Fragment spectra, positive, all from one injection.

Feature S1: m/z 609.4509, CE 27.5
609.4506=100.0 <C39H61O5+ precursor>;81.0705=29.0 <C6H9+>;67.0550=28.4 <C5H7+>;95.0860=22.7 <C7H11+>;169.1012=20.3 <C13H13+>;93.0704=19.9 <C7H9+>;79.0548=19.7 <C6H7+>;183.1168=19.1 <C14H15+>;143.0855=18.8 <C11H11+>;55.0551=18.6 <C4H7+>;517.4041=16.5 <C36H53O2+ (loss of C3H8O3)>;131.0856=16.1 <C10H11+>;157.1011=16.1 <C12H13+>;105.0702=16.0 <C8H9+>
Assignment: The ion is C39H61O5+.

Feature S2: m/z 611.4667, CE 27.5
611.4666=100.0 <C39H63O5+ precursor>;81.0706=37.7 <C6H9+>;67.0551=37.2 <C5H7+>;95.0861=32.1 <C7H11+>;93.0704=29.8 <C7H9+>;105.0703=27.6 <C8H9+>;79.0549=27.5 <C6H7+>;119.0858=27.5 <C9H11+>;91.0548=26.1 <C7H7+>;145.1012=20.8 <C11H13+>;131.0856=20.5 <C10H11+>;107.0860=20.1 <C8H11+>;133.1013=18.2 <C10H13+>;159.1169=16.4 <C12H15+>
Assignment: The ion is C39H63O5+.

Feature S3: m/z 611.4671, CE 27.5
611.4670=100.0 <C39H63O5+ precursor>;67.0550=50.7 <C5H7+>;81.0705=49.1 <C6H9+>;93.0705=38.6 <C7H9+>;147.0441=35.0 <C9H7O2+>;79.0549=34.5 <C6H7+>;95.0860=33.1 <C7H11+>;91.0547=32.7 <C7H7+>;259.1330=28.5 <C16H19O3+>;145.1013=27.2 <C11H13+>;55.0551=23.5 <C4H7+>;105.0704=23.3 <C8H9+>;131.0856=23.2 <C10H11+>;107.0859=22.2 <C8H11+>
Assignment: The ion is C39H63O5+.

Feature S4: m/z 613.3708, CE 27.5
613.3709=100.0 <C34H54NaO8+ precursor>;333.2036=7.6 <C18H30NaO4+>;389.2296=4.1 <C21H34NaO5+>;67.0549=2.6 <C5H7+>;81.0706=2.5 <C6H9+>;79.0549=2.3 <C6H7+>;91.0547=1.9 <C7H7+>;303.1570=1.8 <C16H24NaO4+>;93.0705=1.6 <C7H9+>;95.0860=1.4 <C7H11+>;105.0702=1.4 <C8H9+>;247.1314=1.1 <C13H20NaO3+>;107.0859=1.0 <C8H11+>;119.0859=1.0 <C9H11+>
Assignment: C34H54NaO8+; most likely C34H54O8 as [M+Na]+. No structure assigned.

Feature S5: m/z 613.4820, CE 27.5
613.4817=100.0 <C39H65O5+ precursor>;81.0705=68.7 <C6H9+>;67.0550=62.0 <C5H7+>;95.0860=54.9 <C7H11+>;93.0704=43.9 <C7H9+>;79.0549=36.3 <C6H7+>;105.0702=32.5 <C8H9+>;121.1013=28.9 <C9H13+>;119.0857=28.1 <C9H11+>;109.1014=27.4 <C8H13+>;107.0859=27.1 <C8H11+>;131.0856=25.3 <C10H11+>;91.0547=24.1 <C7H7+>;145.1010=22.7 <C11H13+>
Assignment: C39H65O5+; most likely C39H64O5 as [M+H]+. No structure assigned.

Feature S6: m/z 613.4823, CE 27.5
613.4825=100.0 <C39H65O5+ precursor>;81.0705=69.2 <C6H9+>;67.0550=65.4 <C5H7+>;95.0860=59.1 <C7H11+>;93.0704=42.8 <C7H9+>;79.0549=35.8 <C6H7+>;105.0703=33.1 <C8H9+>;91.0548=32.9 <C7H7+>;109.1016=32.2 <C8H13+>;107.0859=29.5 <C8H11+>;119.0858=26.8 <C9H11+>;133.1012=24.8 <C10H13+>;145.1012=24.8 <C11H13+>;121.1013=24.1 <C9H13+>
Assignment: C39H65O5+; most likely C39H64O5 as [M+H]+. No structure assigned.

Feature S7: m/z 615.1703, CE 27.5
181.0494=100.0 <C9H9O4+>;301.1068=66.3 <C17H17O5+>;153.0182=34.0 <C7H5O4+>;147.0440=9.5 <C9H7O2+>;184.0366=4.4
Assignment: The ion is C30H31O14+.

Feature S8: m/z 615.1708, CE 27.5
153.0182=100.0 <C7H5O4+>;301.1069=28.9 <C17H17O5+>;181.0495=20.6 <C9H9O4+>;171.0288=11.6 <C7H7O5+>;147.0441=10.8 <C9H7O2+>;297.0601=10.7 <C13H13O8+>;81.0341=8.2 <C5H5O+>;143.0340=7.5 <C6H7O4+>;97.0288=6.8 <C5H5O2+>;127.0390=6.7 <C6H7O3+>;109.0287=5.3 <C6H5O2+>;125.0236=4.2 <C6H5O3+>
Assignment: The ion is C30H31O14+.

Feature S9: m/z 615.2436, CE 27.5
359.1488=100.0 <C20H23O6+>;327.1223=26.0 <C19H19O5+>;181.0498=17.9 <C9H9O4+>;153.0547=16.5 <C8H9O3+>;253.0858=14.4 <C16H13O3+>;191.0703=10.6 <C11H11O3+>;125.0598=10.2 <C7H9O2+>;111.0445=10.1 <C6H7O2+>;313.1073=8.7 <C18H17O5+>;65.0394=8.6 <C5H5+>;110.0366=7.4;283.0965=6.6 <C17H15O4+>;240.0782=5.8;121.0287=5.7 <C7H5O2+>
Assignment: C32H39O12+; most likely C32H38O12 as [M+H]+. No structure assigned.
Chance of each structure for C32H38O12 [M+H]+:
  COc1cc(C(=O)C(CO)Oc2c(OC)cc(C3Oc4c(OC)cc(CCCO)cc4C3CO)cc2OC)cc(OC)c1O (in silico) 0.21
  something else 0.79

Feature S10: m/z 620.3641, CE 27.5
423.2739=100.0 <C24H39O6+>;67.0550=57.2 <C5H7+>;109.1015=41.0 <C8H13+>;269.1747=39.6 <C15H25O4+>;229.1433=35.5 <C12H21O4+>;81.0705=30.9 <C6H9+>;93.0704=20.2 <C7H9+>;79.0548=15.1 <C6H7+>;173.1174=13.0 <C9H17O3+>;91.0547=12.6 <C7H7+>;107.0859=11.9 <C8H11+>;83.0862=9.8 <C6H11+>;149.1323=9.8 <C11H17+>;55.0550=9.1 <C4H7+>
Assignment: C30H54NO12+; most likely C30H50O12 as [M+NH4]+. No structure assigned.

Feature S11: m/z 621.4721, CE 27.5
291.1952=100.0 <C18H27O3+>;109.0651=47.9 <C7H9O+>;95.0496=41.9 <C6H7O+>;135.0805=41.3 <C9H11O+>;313.2735=38.2 <C19H37O3+>;67.0550=35.4 <C5H7+>;273.1847=32.1 <C18H25O2+>;81.0706=31.9 <C6H9+>;113.0600=28.1 <C6H9O2+>;603.4606=27.7 <C37H63O6+ (loss of H2O)>;91.0548=20.2 <C7H7+>;79.0549=20.0 <C6H7+>;561.2496=19.1;57.0343=18.7 <C3H5O+>
Assignment: The ion is C37H65O7+.

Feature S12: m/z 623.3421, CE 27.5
443.2794=100.0 <C27H39O5+>;461.2897=64.0 <C27H41O6+>;351.2316=43.3 <C24H31O2+>;91.0548=41.9 <C7H7+>;131.0856=40.6 <C10H11+>;81.0706=39.8 <C6H9+>;79.0549=37.5 <C6H7+>;369.2425=37.2 <C24H33O3+>;67.0550=36.1 <C5H7+>;105.0703=33.3 <C8H9+>;93.0705=33.2 <C7H9+>;129.0700=30.7 <C10H9+>;117.0701=25.8 <C9H9+>;143.0855=23.0 <C11H11+>
Assignment: The ion is C33H51O11+.

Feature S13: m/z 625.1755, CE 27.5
303.0497=100.0 <C15H11O7+>;85.0290=15.6 <C4H5O2+>;71.0499=14.1 <C4H7O+>;479.1182=13.4 <C22H23O12+>
Assignment: The ion is C28H33O16+. Class: Flavonoids.

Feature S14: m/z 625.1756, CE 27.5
303.0497=100.0 <C15H11O7+>;85.0290=14.9 <C4H5O2+>;71.0499=12.0 <C4H7O+>;479.1181=10.8 <C22H23O12+>
Assignment: The ion is C28H33O16+. Class: Flavonoids.

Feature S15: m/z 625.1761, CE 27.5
317.0653=100.0 <C16H13O7+>;479.1186=19.7 <C22H23O12+>;85.0290=15.3 <C4H5O2+>;71.0499=13.0 <C4H7O+>;129.0547=4.0 <C6H9O3+>
Assignment: isorhamnetin-3-O-rutinoside, C28H32O16, [M+H]+, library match (level 2). SMILES COc1cc(-c2oc3cc(O)cc(O)c3c(=O)c2OC2OC(COC3OC(C)C(O)C(O)C3O)C(O)C(O)C2O)ccc1O The spectrum does not separate it from COc1cc(-c2oc3cc(O)cc(O)c3c(=O)c2OCC2OC(OC3OC(C)C(O)C(O)C3O)C(O)C(O)C2O)ccc1O.

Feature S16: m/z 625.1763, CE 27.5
317.0656=100.0 <C16H13O7+>;479.1190=29.8 <C22H23O12+>;85.0291=14.9 <C4H5O2+>;71.0499=13.8 <C4H7O+>;301.0710=5.0
Assignment: C28H32O16, [M+H]+: isorhamnetin-3-O-rutinoside or an isomer (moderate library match). COc1cc(-c2oc3cc(O)cc(O)c3c(=O)c2OC2OC(COC3OC(C)C(O)C(O)C3O)C(O)C(O)C2O)ccc1O Could also be COc1cc(-c2oc3cc(O)cc(O)c3c(=O)c2OCC2OC(OC3OC(C)C(O)C(O)C3O)C(O)C(O)C2O)ccc1O.

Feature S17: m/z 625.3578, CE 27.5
445.2946=100.0 <C27H41O5+>;67.0550=90.0 <C5H7+>;81.0706=87.5 <C6H9+>;463.3049=72.9 <C27H43O6+>;91.0547=64.8 <C7H7+>;93.0704=59.7 <C7H9+>;79.0549=51.3 <C6H7+>;105.0703=46.7 <C8H9+>;81.0342=38.3 <C5H5O+>;95.0861=36.2 <C7H11+>;119.0858=33.4 <C9H11+>;131.0855=33.3 <C10H11+>;55.0551=30.5 <C4H7+>;107.0860=28.6 <C8H11+>
Assignment: The ion is C33H53O11+.

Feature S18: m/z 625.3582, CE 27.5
81.0705=100.0 <C6H9+>;67.0550=86.9 <C5H7+>;463.3053=67.9 <C27H43O6+>;93.0704=67.7 <C7H9+>;79.0549=56.4 <C6H7+>;81.0342=51.8 <C5H5O+>;269.1748=48.2 <C15H25O4+>;107.0859=47.1 <C8H11+>;91.0548=46.7 <C7H7+>;607.3480=43.5 <C33H51O10+ (loss of H2O)>;105.0702=34.4 <C8H9+>;95.0861=33.8 <C7H11+>;83.0497=30.3 <C5H7O+>;55.0551=29.5 <C4H7+>
Assignment: The ion is C33H53O11+.

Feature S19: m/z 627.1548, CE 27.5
303.0497=100.0 <C15H11O7+>;85.0290=10.7 <C4H5O2+>
Assignment: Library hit: Quercetin 3-O-sophoroside; C27H30O17; [M+H]+; O=c1c(OC2OC(CO)C(O)C(O)C2OC2OC(CO)C(O)C(O)C2O)c(-c2ccc(O)c(O)c2)oc2cc(O)cc(O)c12. The spectrum does not separate it from O=c1c(OC2OC(CO)C(OC3OC(CO)C(O)C(O)C3O)C(O)C2O)c(-c2ccc(O)c(O)c2)oc2cc(O)cc(O)c12.

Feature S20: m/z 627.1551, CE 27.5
303.0496=100.0 <C15H11O7+>;465.1025=6.2;85.0290=6.1 <C4H5O2+>
Assignment: Quercetin 3-O-sophoroside, C27H30O17, [M+H]+, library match (level 2). SMILES O=c1c(OC2OC(CO)C(O)C(O)C2OC2OC(CO)C(O)C(O)C2O)c(-c2ccc(O)c(O)c2)oc2cc(O)cc(O)c12 Could also be Quercetin 3-gentiobioside (O=c1c(OC2OC(COC3OC(CO)C(O)C(O)C3O)C(O)C(O)C2O)c(-c2ccc(O)c(O)c2)oc2cc(O)cc(O)c12).

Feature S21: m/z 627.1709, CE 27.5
481.1127=100.0 <C25H21O10+>;85.0291=30.5 <C4H5O2+>;71.0499=30.4 <C4H7O+>;167.0705=10.4 <C9H11O3+>;153.0182=10.0 <C7H5O4+>;273.0396=9.5 <C14H9O6+>;162.0676=8.6;431.0752=7.6 <C24H15O8+>;137.0597=7.5 <C8H9O2+>;147.0441=7.5 <C9H7O2+>;301.0339=7.1 <C15H9O7+>;131.0491=7.0 <C9H7O+>;245.0446=6.4 <C13H9O5+>;339.0500=5.7 <C18H11O7+>
Assignment: C31H31O14+; most likely C31H30O14 as [M+H]+. No structure assigned.

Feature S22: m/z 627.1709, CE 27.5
481.1127=100.0 <C25H21O10+>;85.0291=30.5 <C4H5O2+>;71.0499=30.4 <C4H7O+>;167.0705=10.4 <C9H11O3+>;153.0182=10.0 <C7H5O4+>;273.0396=9.5 <C14H9O6+>;162.0676=8.6;431.0752=7.6 <C24H15O8+>;137.0597=7.5 <C8H9O2+>;147.0441=7.5 <C9H7O2+>;301.0339=7.1 <C15H9O7+>;131.0491=7.0 <C9H7O+>;245.0446=6.4 <C13H9O5+>;339.0500=5.7 <C18H11O7+>
Assignment: C31H31O14+; most likely C31H30O14 as [M+H]+. No structure assigned.

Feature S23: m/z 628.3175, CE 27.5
269.1747=100.0 <C15H25O4+>;67.0550=16.3 <C5H7+>;81.0706=16.3 <C6H9+>;459.2738=13.8;93.0705=13.2 <C7H9+>;81.0342=13.0 <C5H5O+>;149.1325=11.8 <C11H17+>;72.0815=11.3;107.0860=7.2 <C8H11+>;85.0290=6.8 <C4H5O2+>;79.0549=6.6 <C6H7+>;91.0549=6.2 <C7H7+>;121.1013=6.0 <C9H13+>;91.0396=5.3 <C3H7O3+>
Assignment: C27H50NO15+; most likely C27H46O15 as [M+NH4]+. No structure assigned.

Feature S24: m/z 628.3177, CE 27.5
269.1747=100.0 <C15H25O4+>;81.0705=26.0 <C6H9+>;93.0704=18.8 <C7H9+>;67.0551=17.0 <C5H7+>;149.1326=16.6 <C11H17+>;107.0859=9.9 <C8H11+>;79.0549=9.2 <C6H7+>;159.1170=7.8 <C12H15+>;121.1013=7.0 <C9H13+>;69.0707=6.6 <C5H9+>;85.0290=6.6 <C4H5O2+>;95.0860=6.3 <C7H11+>;177.1275=5.6 <C12H17O+>;91.0395=5.3 <C3H7O3+>
Assignment: C27H50NO15+; most likely C27H46O15 as [M+NH4]+. No structure assigned.

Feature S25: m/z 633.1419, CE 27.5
487.0844=100.0 <C21H20NaO12+>;633.1424=63.4 <C27H30NaO16+ precursor>
Assignment: C27H30NaO16+; most likely C27H30O16 as [M+Na]+. No structure assigned.

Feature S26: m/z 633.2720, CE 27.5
633.2723=100.0 <C27H46NaO15+ precursor>;471.2201=22.9 <C21H36NaO10+>;365.1062=2.2 <C12H22NaO11+>;259.0783=1.7 <C9H16NaO7+>;309.1662=1.7;203.0528=1.3 <C6H12NaO6+>;147.0440=1.2 <C9H7O2+>;421.1311=1.0 <C15H26NaO12+>
Assignment: C27H46NaO15+; most likely C27H46O15 as [M+Na]+. No structure assigned.

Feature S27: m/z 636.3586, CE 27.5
439.2687=100.0 <C24H39O7+>;67.0550=79.0 <C5H7+>;109.1015=69.0 <C8H13+>;229.1434=63.0 <C12H21O4+>;81.0342=46.1 <C5H5O+>;211.1326=40.8 <C12H19O3+>;285.1696=32.8 <C15H25O5+>;81.0705=27.3 <C6H9+>;91.0548=26.8 <C7H7+>;193.1224=26.0 <C12H17O2+>;147.0441=22.0 <C9H7O2+>;85.0291=20.0 <C4H5O2+>;95.0497=17.9 <C6H7O+>;421.2588=17.8
Assignment: C30H54NO13+; most likely C30H50O13 as [M+NH4]+. No structure assigned.

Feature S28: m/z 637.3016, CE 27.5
637.3017=100.0 <C37H41N4O6+ precursor>;605.2757=14.6 <C36H37N4O5+ (loss of CH4O)>;445.1992=6.7 <C26H27N3O4+•>;458.2100=6.6;459.2168=4.9;460.2279=4.8 <C32H30NO2+>;518.2311=4.4;533.2546=3.1 <C33H33N4O3+>;461.1974=2.7 <C29H25N4O2+>;431.1876=2.5 <C28H23N4O+>;545.2530=2.3 <C31H35N3O6+•>;491.2481=2.0 <C36H31N2+>;477.2323=1.9 <C35H29N2+>;443.1878=1.8
Assignment: C37H41N4O6+; most likely C37H40N4O6 as [M+H]+. No structure assigned.
Chance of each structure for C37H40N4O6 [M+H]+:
  C=CC1=C(C)C2=CC3=NC(=C(CC(=O)OC)C4=NC(=CC5=NC(=CC1=N2)C(C)=C5CC)C(C)=C4C(=O)OC)C(CCC(=O)OC)C3C 0.17
  C=Cc1c2[nH]c(c1C)C=C1NC(=C3c4[nH]c(c(C)c4C(=O)C3C(=O)OC)C=c3[nH]c(c(C=O)c3CC)=C2)C(CCC(=O)OCC)C1C 0.09
  something else 0.74

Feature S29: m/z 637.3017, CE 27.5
637.3020=100.0 <C37H41N4O6+ precursor>;605.2758=80.9 <C36H37N4O5+ (loss of CH4O)>;545.2545=75.3 <C34H33N4O3+ (loss of C3H8O3)>;535.2701=19.7 <C33H35N4O3+>;503.2437=17.8;573.2499=14.5 <C35H33N4O4+ (loss of C2H8O2)>;485.2349=13.9;429.2086=9.4;517.2599=8.3;421.2384=7.8;443.2239=7.0 <C30H27N4+>;459.2207=6.7;458.2475=6.4 <C33H32NO+>;461.1939=6.2
Assignment: C37H41N4O6+; most likely C37H40N4O6 as [M+H]+. No structure assigned.
Chance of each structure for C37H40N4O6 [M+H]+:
  C=Cc1c(C)c2cc3[nH]c(cc4nc(c(CC(=O)OC)c5nc(cc1[nH]2)C(C)=C5C(=O)OC)C(CCC(=O)OC)C4C)c(C)c3C=C 0.23
  something else 0.77

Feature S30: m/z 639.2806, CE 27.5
639.2805=100.0 <C36H39N4O7+ precursor>;449.1963=9.9;579.2601=6.6 <C34H35N4O5+ (loss of C2H4O2)>;463.2159=5.9 <C34H27N2+>;421.2041=5.6 <C29H27NO2+•>;624.2570=5.6 <C35H36N4O7+•>;477.1880=5.5;464.2216=5.1 <C31H30NO3+>;564.2368=4.4;621.2695=3.6 <C36H37N4O6+ (loss of H2O)>;535.2346=3.3 <C32H31N4O4+>;561.2485=3.1 <C34H33N4O4+ (loss of C2H6O3)>;595.2539=3.1 <C34H35N4O6+ (loss of C2H4O)>;448.1864=2.7 <C25H26N3O5+>
Assignment: C36H39N4O7+; most likely C36H38N4O7 as [M+H]+. No structure assigned.

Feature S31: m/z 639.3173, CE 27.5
639.3175=100.0 <C37H43N4O6+ precursor>;479.2443=35.9;566.2883=14.9 <C34H38N4O4+•>;579.2961=11.4 <C35H39N4O4+ (loss of C2H4O2)>;551.2639=9.6 <C33H35N4O4+ (loss of C4H8O2)>;493.2599=7.2 <C31H33N4O2+>;405.2071=6.9;420.2302=6.5;419.2248=5.1 <C30H29NO+•>;447.2113=4.9 <C35H27+>;465.2297=4.7;449.1957=4.0 <C27H29O6+>;433.2392=3.4 <C29H29N4+>;547.2712=3.4 <C34H35N4O3+ (loss of C3H8O3)>
Assignment: C37H43N4O6+; most likely C37H42N4O6 as [M+H]+. No structure assigned.
Chance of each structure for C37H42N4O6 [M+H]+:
  C=Cc1c(C)c2cc3nc(c(CC(=O)OC)c4nc(cc5[nH]c(cc1[nH]2)c(C)c5CC)C(C)=C4C(=O)OC)C(CCC(=O)OC)C3C 0.19
  something else 0.81

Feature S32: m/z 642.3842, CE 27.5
445.2948=100.0 <C27H41O5+>;463.3052=31.0 <C27H43O6+>;105.0703=22.6 <C8H9+>;67.0550=20.0 <C5H7+>;91.0548=19.3 <C7H7+>;81.0706=19.0 <C6H9+>;93.0705=17.7 <C7H9+>;79.0549=17.1 <C6H7+>;131.0857=14.9 <C10H11+>;119.0858=13.8 <C9H11+>;95.0860=12.2 <C7H11+>;145.1013=10.2 <C11H13+>;117.0702=10.0 <C9H9+>;107.0859=9.8 <C8H11+>
Assignment: C33H56NO11+; most likely C33H52O11 as [M+NH4]+. No structure assigned.

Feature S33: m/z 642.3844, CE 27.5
445.2948=100.0 <C27H41O5+>;463.3056=20.6 <C27H43O6+>;67.0550=19.7 <C5H7+>;91.0548=19.6 <C7H7+>;81.0705=19.0 <C6H9+>;105.0703=18.3 <C8H9+>;93.0704=17.7 <C7H9+>;131.0856=16.5 <C10H11+>;79.0549=15.0 <C6H7+>;119.0858=12.0 <C9H11+>;95.0860=11.6 <C7H11+>;145.1012=10.0 <C11H13+>;133.1013=8.6 <C10H13+>;107.0859=8.3 <C8H11+>
Assignment: C33H56NO11+; most likely C33H52O11 as [M+NH4]+. No structure assigned.

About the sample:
Organism listed for the study: Cheniella glauca
Instrument: Q Exactive
Data set: Reference metabolome of Cheniella glauca, several tissues, redundant spectra removed
